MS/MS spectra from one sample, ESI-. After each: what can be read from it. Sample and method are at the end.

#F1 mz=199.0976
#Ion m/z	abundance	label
199.098	61	C10H15O4- precursor
155.108	100	C9H15O2- (loss of CO2)
137.097	5	C9H13O- (loss of CH2O3)
ID: Likely formula C10H16O4 ([M-H]-, ion C10H15O4-).
Possible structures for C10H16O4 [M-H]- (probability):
2,7-dimethyloct-4-enedioic acid, CC(CC=CCC(C)C(=O)O)C(=O)O, p=0.11
2,6R-Dimethyl-2E-octen-1,8-dioic acid, CC(=CCCC(C)CC(=O)O)C(=O)O, p=0.07
none of these, p=0.82

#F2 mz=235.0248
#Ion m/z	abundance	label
235.024	4	C11H7O6- precursor
202.079	6
191.035	100	C10H7O4- (loss of CO2)
147.045	43	C9H7O2- (loss of C2O4)
132.022	19
ID: Likely formula C11H8O6 ([M-H]-, ion C11H7O6-).

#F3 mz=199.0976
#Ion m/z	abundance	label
199.098	23	C10H15O4- precursor
155.108	100	C9H15O2- (loss of CO2)
137.097	6	C9H13O- (loss of CH2O3)
ID: Likely formula C10H16O4 ([M-H]-, ion C10H15O4-).
Possible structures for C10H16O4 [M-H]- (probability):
2,7-dimethyloct-4-enedioic acid, CC(CC=CCC(C)C(=O)O)C(=O)O, p=0.11
2,6R-Dimethyl-2E-octen-1,8-dioic acid, CC(=CCCC(C)CC(=O)O)C(=O)O, p=0.07
none of these, p=0.82

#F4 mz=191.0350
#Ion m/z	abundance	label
191.035	78	C10H7O4- precursor
147.045	100	C9H7O2- (loss of CO2)
132.022	59
104.027	7
ID: Likely formula C10H8O4 ([M-H]-, ion C10H7O4-).

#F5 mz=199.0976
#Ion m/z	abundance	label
199.098	57	C10H15O4- precursor
155.108	100	C9H15O2- (loss of CO2)
137.097	6	C9H13O- (loss of CH2O3)
ID: Likely formula C10H16O4 ([M-H]-, ion C10H15O4-).
Possible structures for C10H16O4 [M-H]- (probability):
2,7-dimethyloct-4-enedioic acid, CC(CC=CCC(C)C(=O)O)C(=O)O, p=0.11
2,6R-Dimethyl-2E-octen-1,8-dioic acid, CC(=CCCC(C)CC(=O)O)C(=O)O, p=0.07
none of these, p=0.82

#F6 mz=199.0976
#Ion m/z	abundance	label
199.098	51	C10H15O4- precursor
155.108	100	C9H15O2- (loss of CO2)
137.097	6	C9H13O- (loss of CH2O3)
ID: Likely formula C10H16O4 ([M-H]-, ion C10H15O4-).
Possible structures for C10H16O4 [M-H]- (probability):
2,7-dimethyloct-4-enedioic acid, CC(CC=CCC(C)C(=O)O)C(=O)O, p=0.11
2,6R-Dimethyl-2E-octen-1,8-dioic acid, CC(=CCCC(C)CC(=O)O)C(=O)O, p=0.07
none of these, p=0.82

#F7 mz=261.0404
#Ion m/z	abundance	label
261.041	79	C13H9O6- precursor
246.053	6
235.061	6
217.051	99	C12H9O4- (loss of CO2)
202.079	7
173.061	100	C11H9O2- (loss of C2O4)
158.037	45	C10H6O2-•
130.043	5
ID: Composition C13H9O6-; not identified further.

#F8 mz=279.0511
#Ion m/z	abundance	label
279.051	28	C13H11O7- precursor
261.041	100	C13H9O6- (loss of H2O)
217.051	34	C12H9O4- (loss of CH2O3)
205.051	17	C11H9O4- (loss of C2H2O3)
173.061	37	C11H9O2- (loss of C2H2O5)
161.061	4	C10H9O2- (loss of C3H2O5)
158.037	8
72.993	45	C2HO3-
ID: Composition C13H11O7-; not identified further.

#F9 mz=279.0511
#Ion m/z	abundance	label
279.051	29	C13H11O7- precursor
261.041	100	C13H9O6- (loss of H2O)
217.051	35	C12H9O4- (loss of CH2O3)
205.051	17	C11H9O4- (loss of C2H2O3)
173.061	38	C11H9O2- (loss of C2H2O5)
161.061	4	C10H9O2- (loss of C3H2O5)
158.037	8
72.993	46	C2HO3-
ID: Composition C13H11O7-; not identified further.

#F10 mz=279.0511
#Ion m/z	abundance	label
279.049	31	C13H11O7- precursor
261.040	100	C13H9O6- (loss of H2O)
217.051	35	C12H9O4- (loss of CH2O3)
173.061	36	C11H9O2- (loss of C2H2O5)
72.993	46	C2HO3-
ID: Likely formula C13H12O7 ([M-H]-, ion C13H11O7-).
Possible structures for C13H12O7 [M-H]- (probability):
Diaportinic acid, COc1cc(O)c2c(=O)oc(CC(O)C(=O)O)cc2c1, p=0.22
none of these, p=0.78

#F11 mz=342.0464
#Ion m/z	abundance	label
279.051	41
261.040	24
217.051	9	C12H9O4- (loss of CH3NO6)
202.079	15
72.993	9	C2HO3-
61.988	100
ID: The ion is best explained as C13H12NO10-.

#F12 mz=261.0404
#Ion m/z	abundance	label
261.041	70	C13H9O6- precursor
246.053	5
235.061	6
217.051	100	C12H9O4- (loss of CO2)
202.079	7
173.061	99	C11H9O2- (loss of C2O4)
158.037	46	C10H6O2-•
130.042	4
ID: Composition C13H9O6-; not identified further.

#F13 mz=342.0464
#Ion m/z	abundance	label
279.051	40
261.040	24
217.051	9	C12H9O4- (loss of CH3NO6)
202.079	15
72.993	10	C2HO3-
61.988	100
ID: Formula only (level 4): ion C13H12NO10-; adduct uncertain.

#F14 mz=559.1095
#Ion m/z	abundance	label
279.051	100	C13H11O7-
261.040	51	C13H9O6-
217.051	22	C12H9O4-
205.051	8	C11H9O4-
202.079	7
173.061	13	C11H9O2-
72.993	18	C2HO3-
ID: Composition C26H23O14-; not identified further.

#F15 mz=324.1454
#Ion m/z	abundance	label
324.146	16	C16H22NO6- precursor
307.119	100	C16H19O6- (loss of NH3)
263.129	38	C15H19O4- (loss of CH3NO2)
219.139	37	C14H19O2- (loss of C2H3NO4)
202.079	7
ID: Tentative composition C16H22NO6-.

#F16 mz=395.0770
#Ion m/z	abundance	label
395.077	100	C21H15O8- precursor
380.053	3
351.087	46	C20H15O6- (loss of CO2)
323.093	25	C19H15O5- (loss of C2O3)
308.069	3
295.097	2	C18H15O4- (loss of C3O4)
272.033	3
271.025	6
257.046	51	C14H9O5- (loss of C7H6O3)
255.030	3
243.030	2	C13H7O5- (loss of C8H8O3)
229.051	8	C13H9O4- (loss of C8H6O4)
202.079	4
201.055	3	C12H9O3- (loss of C9H6O5)
173.061	3	C11H9O2-
ID: Composition C21H15O8-; not identified further.

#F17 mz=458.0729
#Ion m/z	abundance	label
395.077	51
351.087	15	C20H15O6- (loss of CHNO5)
323.092	10	C19H15O5- (loss of C2HNO6)
202.079	9
61.988	100
ID: Level 4: C21H16NO11-.

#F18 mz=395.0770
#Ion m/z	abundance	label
395.077	100	C21H15O8- precursor
380.054	3
351.087	44	C20H15O6- (loss of CO2)
323.092	24	C19H15O5- (loss of C2O3)
308.069	2
272.033	3
271.024	6
257.045	49	C14H9O5- (loss of C7H6O3)
255.030	3
243.030	2	C13H7O5- (loss of C8H8O3)
229.050	8	C13H9O4- (loss of C8H6O4)
202.079	9
201.055	3
ID: Composition C21H15O8-; not identified further.
